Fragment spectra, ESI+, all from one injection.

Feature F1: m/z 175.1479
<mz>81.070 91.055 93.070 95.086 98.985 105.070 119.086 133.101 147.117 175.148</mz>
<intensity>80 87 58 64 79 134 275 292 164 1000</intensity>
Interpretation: Ion formula C13H19+; adduct and structure open. Confidence 1.00. RT 11.6 min.
Structure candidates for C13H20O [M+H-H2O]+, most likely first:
12% 2,5,5-trimethyl-1,3,6,7-tetrahydronaphthalen-2-ol, CC1(O)CC=C2C(=CCCC2(C)C)C1
3% CC1=CC2=CC(O)CC(C)(C)C2CC1 (in silico)
85% something else
Peak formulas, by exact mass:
81.070 C6H9+ (loss of C7H10)
91.055 C7H7+ (loss of C6H12)
93.070 C7H9+ (loss of C6H10)
95.086 C7H11+ (loss of C6H8)
105.070 C8H9+ (loss of C5H10)
119.086 C9H11+ (loss of C4H8)
133.101 C10H13+ (loss of C3H6)
147.117 C11H15+ (loss of C2H4)
175.148 C13H19+ (precursor)

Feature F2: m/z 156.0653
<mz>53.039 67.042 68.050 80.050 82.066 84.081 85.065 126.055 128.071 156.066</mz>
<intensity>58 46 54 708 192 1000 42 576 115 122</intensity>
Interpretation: Ion formula C7H10NO3+; adduct and structure open. Confidence 0.98. RT 11.6 min.
Peak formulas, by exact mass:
53.039 C4H5+
68.050 C4H6N+ (loss of C3H4O3)
80.050 C5H6N+ (loss of C2H4O3)
82.066 C5H8N+ (loss of C2H2O3)
84.081 C5H10N+ (loss of C2O3)
85.065 C5H9O+ (loss of C2HNO2)
126.055 C6H8NO2+ (loss of CH2O)
128.071 C6H10NO2+ (loss of CO)
156.066 C7H10NO3+ (precursor)

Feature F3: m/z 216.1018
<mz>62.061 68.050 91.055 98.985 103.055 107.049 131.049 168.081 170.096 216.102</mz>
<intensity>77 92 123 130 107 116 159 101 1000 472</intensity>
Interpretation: 3-phenyl-2-pyrrolylpropanoic acid, C13H13NO2, [M+H]+, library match (level 2). SMILES O=C(O)C(Cc1ccccc1)n1cccc1 No standard was run, so an isomer is possible. RT 11.7 min.
Peak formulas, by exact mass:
68.050 C4H6N+ (*n1cccc1)
91.055 C7H7+ benzyl/tropylium
103.055 C8H7+
107.049 C7H7O+
131.049 C9H7O+ (loss of C4H7NO)
168.081 C12H10N+ (loss of CH4O2)
170.096 C12H12N+ (loss of CH2O2)
216.102 C13H14NO2+ (precursor)

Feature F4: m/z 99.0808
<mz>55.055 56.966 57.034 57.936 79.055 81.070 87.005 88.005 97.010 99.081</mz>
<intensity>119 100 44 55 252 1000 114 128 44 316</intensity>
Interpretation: Ion formula C6H11O+; adduct and structure open. May be an in-source fragment. Confidence 0.99. RT 11.7 min.
Peak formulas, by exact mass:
55.055 C4H7+ (loss of C2H4O)
57.034 C3H5O+ (loss of C3H6)
81.070 C6H9+ (loss of H2O)
99.081 C6H11O+ (precursor)

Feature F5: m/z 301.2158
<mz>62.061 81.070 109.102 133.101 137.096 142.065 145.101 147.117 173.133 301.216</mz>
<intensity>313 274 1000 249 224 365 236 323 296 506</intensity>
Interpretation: Ion formula C20H29O2+; adduct and structure open. Confidence 1.00. RT 11.7 min.
Peak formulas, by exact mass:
81.070 C6H9+
109.102 C8H13+
133.101 C10H13+
137.096 C9H13O+
145.101 C11H13+
147.117 C11H15+
173.133 C13H17+
301.216 C20H29O2+ (precursor)

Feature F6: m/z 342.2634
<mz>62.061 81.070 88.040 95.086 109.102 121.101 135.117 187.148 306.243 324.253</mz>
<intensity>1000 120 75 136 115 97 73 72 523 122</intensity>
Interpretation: Ion formula C19H36NO4+; adduct and structure open. Confidence 0.99. RT 11.7 min.
Peak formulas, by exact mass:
62.061 C2H8NO+
81.070 C6H9+
88.040 C3H6NO2+
95.086 C7H11+
109.102 C8H13+
121.101 C9H13+
135.117 C10H15+
187.148 C14H19+
306.243 C19H32NO2+ (loss of 2 H2O)
324.253 C19H34NO3+ (loss of H2O)

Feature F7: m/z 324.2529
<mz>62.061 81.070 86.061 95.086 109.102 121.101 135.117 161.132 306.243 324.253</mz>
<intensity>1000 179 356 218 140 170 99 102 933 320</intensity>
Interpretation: Ion formula C19H34NO3+; adduct and structure open. Confidence 0.99. RT 11.8 min.
Peak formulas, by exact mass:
62.061 C2H8NO+
81.070 C6H9+
86.061 C4H8NO+
95.086 C7H11+
109.102 C8H13+
121.101 C9H13+
135.117 C10H15+
161.132 C12H17+
324.253 C19H34NO3+ (precursor)

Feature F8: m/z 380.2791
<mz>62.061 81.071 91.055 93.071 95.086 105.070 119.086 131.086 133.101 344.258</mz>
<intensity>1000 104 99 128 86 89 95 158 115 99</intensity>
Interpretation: Likely formula C22H37NO4 ([M+H]+, ion C22H38NO4+). Confidence 0.95. RT 11.8 min.
Peak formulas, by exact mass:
62.061 C2H8NO+
81.071 C6H9+
91.055 C7H7+
93.071 C7H9+
95.086 C7H11+
105.070 C8H9+
119.086 C9H11+
131.086 C10H11+
133.101 C10H13+

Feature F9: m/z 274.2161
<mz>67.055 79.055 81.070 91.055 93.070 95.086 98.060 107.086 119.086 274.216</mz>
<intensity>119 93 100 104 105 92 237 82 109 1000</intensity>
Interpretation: Ion formula C18H28NO+; adduct and structure open. Confidence 0.91. RT 11.8 min.
Peak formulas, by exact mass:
67.055 C5H7+
79.055 C6H7+
81.070 C6H9+
91.055 C7H7+
93.070 C7H9+
95.086 C7H11+
98.060 C5H8NO+
107.086 C8H11+
119.086 C9H11+
274.216 C18H28NO+ (precursor)

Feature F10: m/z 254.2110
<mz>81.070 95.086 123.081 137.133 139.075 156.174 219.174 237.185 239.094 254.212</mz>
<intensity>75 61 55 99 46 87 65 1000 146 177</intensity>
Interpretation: Ion formula C15H28NO2+; adduct and structure open. Confidence 1.00. RT 11.8 min.
Peak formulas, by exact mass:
81.070 C6H9+
95.086 C7H11+
123.081 C8H11O+
137.133 C10H17+
139.075 C8H11O2+
156.174 C10H22N+ (loss of C5H6O2)
219.174 C15H23O+ (loss of H2O + NH3)
237.185 C15H25O2+ (loss of NH3)
254.212 C15H28NO2+ (precursor)

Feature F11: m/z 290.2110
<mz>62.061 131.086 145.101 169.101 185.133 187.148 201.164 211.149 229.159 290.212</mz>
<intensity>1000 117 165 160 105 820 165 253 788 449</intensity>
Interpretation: Ion formula C18H28NO2+; adduct and structure open. Confidence 0.99. RT 11.8 min.
Peak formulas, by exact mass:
62.061 C2H8NO+
131.086 C10H11+
145.101 C11H13+
185.133 C14H17+
187.148 C14H19+
201.164 C15H21+ (loss of C3H7NO2)
211.149 C16H19+ (loss of C2H9NO2)
229.159 C16H21O+ (loss of C2H7NO)
290.212 C18H28NO2+ (precursor)

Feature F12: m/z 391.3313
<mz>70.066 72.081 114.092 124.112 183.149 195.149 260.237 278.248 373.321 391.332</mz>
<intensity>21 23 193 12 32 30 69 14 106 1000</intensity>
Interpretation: Ion formula C24H43N2O2+; adduct and structure open. Confidence 0.97. RT 11.8 min.
Peak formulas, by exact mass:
70.066 C4H8N+
72.081 C4H10N+
114.092 C6H12NO+
124.112 C8H14N+
195.149 C11H19N2O+
278.248 C18H32NO+
373.321 C24H41N2O+ (loss of H2O)
391.332 C24H43N2O2+ (precursor)

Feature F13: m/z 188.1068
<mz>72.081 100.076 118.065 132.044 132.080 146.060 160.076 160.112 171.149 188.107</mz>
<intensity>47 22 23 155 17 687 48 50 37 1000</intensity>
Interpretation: Ion formula C12H14NO+; adduct and structure open. Confidence 1.00. RT 11.8 min.
Peak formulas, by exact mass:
72.081 C4H10N+
132.044 C8H6NO+ (loss of C4H8)
146.060 C9H8NO+ (loss of C3H6)
160.076 C10H10NO+ (loss of C2H4)
160.112 C11H14N+ (loss of CO)
188.107 C12H14NO+ (precursor)

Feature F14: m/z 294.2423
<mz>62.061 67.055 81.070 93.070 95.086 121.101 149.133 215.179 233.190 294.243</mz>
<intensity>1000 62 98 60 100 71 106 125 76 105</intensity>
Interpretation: [M+H]+ of NAE 16:3, C18H31NO2 (rule-based lipid annotation). Double-bond position and branching are not determined. RT 11.8 min.
Peak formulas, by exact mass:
62.061 C2H8NO+
67.055 C5H7+
81.070 C6H9+
93.070 C7H9+
95.086 C7H11+
121.101 C9H13+
149.133 C11H17+
215.179 C16H23+ (loss of C2H9NO2)
233.190 C16H25O+ (loss of C2H7NO)
294.243 C18H32NO2+ (precursor)

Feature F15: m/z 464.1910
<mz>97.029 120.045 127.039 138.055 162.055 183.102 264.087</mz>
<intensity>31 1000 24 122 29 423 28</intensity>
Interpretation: Level 4: C23H30NO9+. RT 11.8 min.
Peak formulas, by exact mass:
183.102 C10H15O3+

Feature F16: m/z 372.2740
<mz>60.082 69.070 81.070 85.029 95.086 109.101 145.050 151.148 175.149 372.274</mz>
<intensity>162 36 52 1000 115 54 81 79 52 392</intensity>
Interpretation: acylcarnitine; CAR 13:1;O; C20H37NO5; [M+H]+. Only the carbons, unsaturation and extra oxygens of the chain are known. RT 11.9 min.
Peak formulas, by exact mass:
60.082 C3H10N+
81.070 C6H9+
85.029 C4H5O2+
95.086 C7H11+
109.101 C8H13+
145.050 C6H9O4+
151.148 C11H19+
175.149 C13H19+
372.274 C20H38NO5+ (precursor)

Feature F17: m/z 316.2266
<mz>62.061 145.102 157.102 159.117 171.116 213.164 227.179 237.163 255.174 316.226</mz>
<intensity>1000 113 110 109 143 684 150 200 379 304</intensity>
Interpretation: Ion formula C20H30NO2+; adduct and structure open. Confidence 0.99. RT 11.9 min.
Peak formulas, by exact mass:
62.061 C2H8NO+
145.102 C11H13+
157.102 C12H13+
159.117 C12H15+
213.164 C16H21+
255.174 C18H23O+ (loss of C2H7NO)
316.226 C20H30NO2+ (precursor)

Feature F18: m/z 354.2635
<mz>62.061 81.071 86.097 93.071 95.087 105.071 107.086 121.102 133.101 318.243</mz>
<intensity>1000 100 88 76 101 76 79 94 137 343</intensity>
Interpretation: Ion formula C20H36NO4+; adduct and structure open. Confidence 1.00. RT 11.9 min.
Peak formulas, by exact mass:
62.061 C2H8NO+
81.071 C6H9+
86.097 C5H12N+
93.071 C7H9+
95.087 C7H11+
105.071 C8H9+
107.086 C8H11+
121.102 C9H13+
133.101 C10H13+
318.243 C20H32NO2+ (loss of 2 H2O)

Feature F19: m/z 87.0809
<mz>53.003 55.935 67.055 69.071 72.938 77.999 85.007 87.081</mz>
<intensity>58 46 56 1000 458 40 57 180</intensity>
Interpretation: Ion formula C5H11O+; adduct and structure open. Confidence 0.92. RT 12.0 min.
Structure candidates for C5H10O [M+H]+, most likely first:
18% Cyclopentanol, OC1CCCC1
5% 2-methyl-3-buten-2-ol, C=CC(C)(C)O
5% 2-Methyltetrahydrofuran, CC1CCCO1
3% 3-Methyl-3-buten-2-ol, (R)-, C=C(C)C(C)O
69% something else
Peak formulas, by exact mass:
69.071 C5H9+ (loss of H2O)
87.081 C5H11O+ (precursor)

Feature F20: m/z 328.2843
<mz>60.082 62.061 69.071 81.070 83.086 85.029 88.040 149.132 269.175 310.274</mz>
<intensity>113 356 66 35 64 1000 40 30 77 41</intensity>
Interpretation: Ion formula C19H38NO3+; adduct and structure open. Confidence 0.99. RT 12.0 min.
Peak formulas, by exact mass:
60.082 C3H10N+
62.061 C2H8NO+
69.071 C5H9+
83.086 C6H11+
85.029 C4H5O2+
88.040 C3H6NO2+

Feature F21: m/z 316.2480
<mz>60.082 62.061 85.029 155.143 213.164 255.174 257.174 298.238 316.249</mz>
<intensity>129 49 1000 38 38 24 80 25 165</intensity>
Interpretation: C17H33NO4, seen as [M+H]+: CAR 10:0. RT 12.0 min.
Peak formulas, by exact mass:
60.082 C3H10N+
85.029 C4H5O2+
155.143 C10H19O+
316.249 C17H34NO4+ (precursor)

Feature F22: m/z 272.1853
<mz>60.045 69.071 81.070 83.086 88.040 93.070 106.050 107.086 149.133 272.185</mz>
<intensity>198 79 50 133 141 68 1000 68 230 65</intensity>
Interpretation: Likely formula C14H25NO4 ([M+H]+, ion C14H26NO4+). Confidence 0.83. RT 12.0 min.
Peak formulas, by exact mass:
60.045 C2H6NO+
69.071 C5H9+
81.070 C6H9+
83.086 C6H11+
88.040 C3H6NO2+
93.070 C7H9+
106.050 C3H8NO3+
107.086 C8H11+
149.133 C11H17+
272.185 C14H26NO4+ (precursor)

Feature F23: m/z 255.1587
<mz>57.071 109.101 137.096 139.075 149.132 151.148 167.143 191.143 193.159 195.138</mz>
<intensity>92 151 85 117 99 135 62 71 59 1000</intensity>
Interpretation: Ion formula C14H23O4+; adduct and structure open. Confidence 0.99. RT 12.0 min.
Peak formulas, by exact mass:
57.071 C4H9+
109.101 C8H13+
137.096 C9H13O+
139.075 C8H11O2+
149.132 C11H17+
151.148 C11H19+
167.143 C11H19O+ (loss of C3H4O3)
191.143 C13H19O+ (loss of CH2O2 + H2O)
193.159 C13H21O+ (loss of CH2O3)
195.138 C12H19O2+ (loss of C2H4O2)

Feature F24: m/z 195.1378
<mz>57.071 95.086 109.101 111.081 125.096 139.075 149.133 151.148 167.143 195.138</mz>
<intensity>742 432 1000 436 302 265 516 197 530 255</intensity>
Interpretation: Ion formula C12H19O2+; adduct and structure open. Confidence 1.00. RT 12.0 min.
Peak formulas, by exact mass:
57.071 C4H9+
95.086 C7H11+
109.101 C8H13+ (loss of C4H6O2)
111.081 C7H11O+ (loss of C5H8O)
125.096 C8H13O+ (loss of C4H6O)
139.075 C8H11O2+ (loss of C4H8)
149.133 C11H17+ (loss of CH2O2)
151.148 C11H19+ (loss of CO2)
167.143 C11H19O+ (loss of CO)
195.138 C12H19O2+ (precursor)

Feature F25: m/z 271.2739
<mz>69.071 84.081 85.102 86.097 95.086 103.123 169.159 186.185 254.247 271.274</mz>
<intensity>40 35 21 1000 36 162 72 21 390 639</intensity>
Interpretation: Likely formula C16H34N2O ([M+H]+, ion C16H35N2O+). Confidence 0.98. RT 12.0 min.
Structure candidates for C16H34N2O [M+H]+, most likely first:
13% CCCCCCCCCCC(=O)NCCCCCN (in silico)
87% something else
Peak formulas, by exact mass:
86.097 C5H12N+
103.123 C5H15N2+
169.159 C11H21O+
271.274 C16H35N2O+ (precursor)

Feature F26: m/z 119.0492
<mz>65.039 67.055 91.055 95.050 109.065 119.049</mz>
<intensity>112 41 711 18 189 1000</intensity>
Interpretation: Ion formula C8H7O+; adduct and structure open. Confidence 1.00. RT 12.0 min.
Peak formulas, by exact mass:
65.039 C5H5+ (loss of C3H2O)
91.055 C7H7+ (loss of CO)
119.049 C8H7O+ (precursor)

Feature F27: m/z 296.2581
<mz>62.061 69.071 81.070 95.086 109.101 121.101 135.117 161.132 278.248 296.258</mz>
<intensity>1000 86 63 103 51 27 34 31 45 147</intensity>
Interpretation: N-acylethanolamine; NAE 16:2; C18H33NO2; [M+H]+. Double-bond position and branching are not determined. RT 12.1 min.
Peak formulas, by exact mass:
62.061 C2H8NO+
69.071 C5H9+
81.070 C6H9+
95.086 C7H11+
109.101 C8H13+
278.248 C18H32NO+ (loss of H2O)
296.258 C18H34NO2+ (precursor)

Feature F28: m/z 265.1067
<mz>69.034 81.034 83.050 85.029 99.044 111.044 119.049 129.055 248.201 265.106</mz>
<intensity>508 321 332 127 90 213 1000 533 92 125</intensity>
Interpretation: Ion formula C14H17O5+; adduct and structure open. Confidence 1.00. RT 12.1 min.
Peak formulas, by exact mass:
69.034 C4H5O+
81.034 C5H5O+
83.050 C5H7O+
85.029 C4H5O2+
99.044 C5H7O2+
111.044 C6H7O2+
119.049 C8H7O+
129.055 C6H9O3+
265.106 C14H17O5+ (precursor)

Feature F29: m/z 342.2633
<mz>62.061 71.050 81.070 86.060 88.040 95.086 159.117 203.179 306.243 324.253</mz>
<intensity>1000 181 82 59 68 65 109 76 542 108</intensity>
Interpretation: Ion formula C19H36NO4+; adduct and structure open. Confidence 0.99. RT 12.1 min.
Peak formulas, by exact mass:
62.061 C2H8NO+
71.050 C4H7O+
81.070 C6H9+
86.060 C4H8NO+
88.040 C3H6NO2+
95.086 C7H11+
159.117 C12H15+

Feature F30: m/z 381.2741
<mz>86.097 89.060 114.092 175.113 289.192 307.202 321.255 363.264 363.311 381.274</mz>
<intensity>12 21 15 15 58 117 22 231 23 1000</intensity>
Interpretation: Ion formula probably C21H37N2O4+. Confidence 0.80. RT 12.1 min.
Peak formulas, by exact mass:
86.097 C5H12N+
114.092 C6H12NO+
175.113 C12H15O+
307.202 C17H27N2O3+ (loss of C4H10O)
321.255 C19H33N2O2+ (loss of C2H4O2)
363.264 C21H35N2O3+ (loss of H2O)
381.274 C21H37N2O4+ (precursor)

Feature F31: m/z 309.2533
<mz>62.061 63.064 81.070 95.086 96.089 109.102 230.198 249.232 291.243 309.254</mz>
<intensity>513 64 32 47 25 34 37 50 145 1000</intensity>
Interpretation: Ion formula C18H33N2O2+; adduct and structure open. Confidence 0.94. RT 12.2 min.
Peak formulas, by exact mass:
62.061 C2H8NO+
81.070 C6H9+
95.086 C7H11+
109.102 C8H13+
249.232 C16H29N2+ (loss of C2H4O2)
291.243 C18H31N2O+ (loss of H2O)
309.254 C18H33N2O2+ (precursor)

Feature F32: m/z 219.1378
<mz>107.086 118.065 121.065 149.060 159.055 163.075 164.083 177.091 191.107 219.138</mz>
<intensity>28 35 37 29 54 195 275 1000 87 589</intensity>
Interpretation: Ion formula C14H19O2+; adduct and structure open. Confidence 0.99. RT 12.2 min.
Structure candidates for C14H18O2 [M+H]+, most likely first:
24% 2,2,7,7-tetramethyl-3,6-dihydrofuro[3,2-g][1]benzofuran, CC1(C)Cc2ccc3c(c2O1)OC(C)(C)C3
17% 2,2-dimethyl-7-(2-methylprop-2-enoxy)-3H-1-benzofuran, C=C(C)COc1cccc2c1OC(C)(C)C2
59% something else
Peak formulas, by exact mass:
163.075 C10H11O2+ (loss of C4H8)
164.083 C10H12O2+•
177.091 C11H13O2+ (loss of C3H6)
191.107 C12H15O2+ (loss of C2H4)
219.138 C14H19O2+ (precursor)

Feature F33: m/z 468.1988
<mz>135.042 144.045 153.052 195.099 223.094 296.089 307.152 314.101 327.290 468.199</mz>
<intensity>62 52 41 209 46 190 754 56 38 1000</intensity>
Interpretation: Likely formula C24H31NO7 ([M+Na]+, ion C24H31NNaO7+). Likely class: Indoles and derivatives. Confidence 0.95. RT 12.2 min.
Structure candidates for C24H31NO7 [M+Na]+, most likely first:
34% icas#3, CC(CCCCC=CC(=O)O)OC1OC(C)C(OC(=O)c2c[nH]c3ccccc23)CC1O
14% icos#3, CC1OC(OCCCCCCC=CC(=O)O)C(O)CC1OC(=O)c1c[nH]c2ccccc12
52% something else
Peak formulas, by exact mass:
135.042 C6H8NaO2+
144.045 C9H6NO+
153.052 C6H10NaO3+
223.094 C10H16NaO4+
296.089 C14H16O7+•
307.152 C15H24NaO5+
314.101 C15H17NNaO5+
468.199 C24H31NNaO7+ (precursor)

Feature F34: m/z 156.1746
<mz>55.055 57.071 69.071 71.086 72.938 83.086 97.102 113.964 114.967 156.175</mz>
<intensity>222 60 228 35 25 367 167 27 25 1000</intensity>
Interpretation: Ion formula C10H22N+; adduct and structure open. Confidence 1.00. RT 12.3 min.
Peak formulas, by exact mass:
55.055 C4H7+
57.071 C4H9+ (loss of C6H13N)
69.071 C5H9+ (loss of C5H13N)
71.086 C5H11+ (loss of C5H11N)
83.086 C6H11+ (loss of C4H11N)
97.102 C7H13+ (loss of C3H9N)
156.175 C10H22N+ (precursor)

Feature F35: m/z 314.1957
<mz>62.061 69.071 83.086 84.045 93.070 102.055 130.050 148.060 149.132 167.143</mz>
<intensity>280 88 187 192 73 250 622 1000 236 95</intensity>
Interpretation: Ion formula C16H28NO5+; adduct and structure open. Confidence 0.99. RT 12.3 min.
Peak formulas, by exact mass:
62.061 C2H8NO+
69.071 C5H9+
83.086 C6H11+
84.045 C4H6NO+
93.070 C7H9+
102.055 C4H8NO2+
130.050 C5H8NO3+
148.060 C5H10NO4+
149.132 C11H17+
167.143 C11H19O+

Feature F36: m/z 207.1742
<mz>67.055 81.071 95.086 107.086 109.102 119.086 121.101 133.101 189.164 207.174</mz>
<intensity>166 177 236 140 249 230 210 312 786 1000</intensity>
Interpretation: Ion formula C14H23O+; adduct and structure open. Confidence 1.00. RT 12.3 min.
Peak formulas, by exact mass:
67.055 C5H7+
81.071 C6H9+
95.086 C7H11+
107.086 C8H11+
109.102 C8H13+ (loss of C6H10O)
119.086 C9H11+ (loss of C5H12O)
121.101 C9H13+ (loss of C5H10O)
133.101 C10H13+ (loss of C4H10O)
189.164 C14H21+ (loss of H2O)
207.174 C14H23O+ (precursor)

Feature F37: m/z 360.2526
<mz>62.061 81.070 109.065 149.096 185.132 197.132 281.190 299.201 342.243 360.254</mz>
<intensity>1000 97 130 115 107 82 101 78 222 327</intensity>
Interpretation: Ion formula C22H34NO3+; adduct and structure open. Confidence 1.00. RT 12.4 min.
Peak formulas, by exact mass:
62.061 C2H8NO+
81.070 C6H9+
109.065 C7H9O+
149.096 C10H13O+
185.132 C14H17+
197.132 C15H17+
281.190 C20H25O+ (loss of C2H9NO2)
299.201 C20H27O2+ (loss of C2H7NO)
342.243 C22H32NO2+ (loss of H2O)
360.254 C22H34NO3+ (precursor)

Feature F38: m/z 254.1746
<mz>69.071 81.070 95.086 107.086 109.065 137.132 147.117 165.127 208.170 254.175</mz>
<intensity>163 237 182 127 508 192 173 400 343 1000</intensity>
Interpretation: Ion formula C14H24NO3+; adduct and structure open. Confidence 1.00. RT 12.4 min.
Peak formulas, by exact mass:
69.071 C5H9+
81.070 C6H9+
95.086 C7H11+
107.086 C8H11+
109.065 C7H9O+
137.132 C10H17+
147.117 C11H15+
165.127 C11H17O+ (loss of C3H7NO2)
208.170 C13H22NO+ (loss of CH2O2)
254.175 C14H24NO3+ (precursor)

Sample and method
Species: Caenorhabditis elegans
Instrument: Q Exactive HF
Material: spent medium (exo-metabolome)
Method: MS2 acquisition: top5
Genotype: wild type (N2)
Dataset: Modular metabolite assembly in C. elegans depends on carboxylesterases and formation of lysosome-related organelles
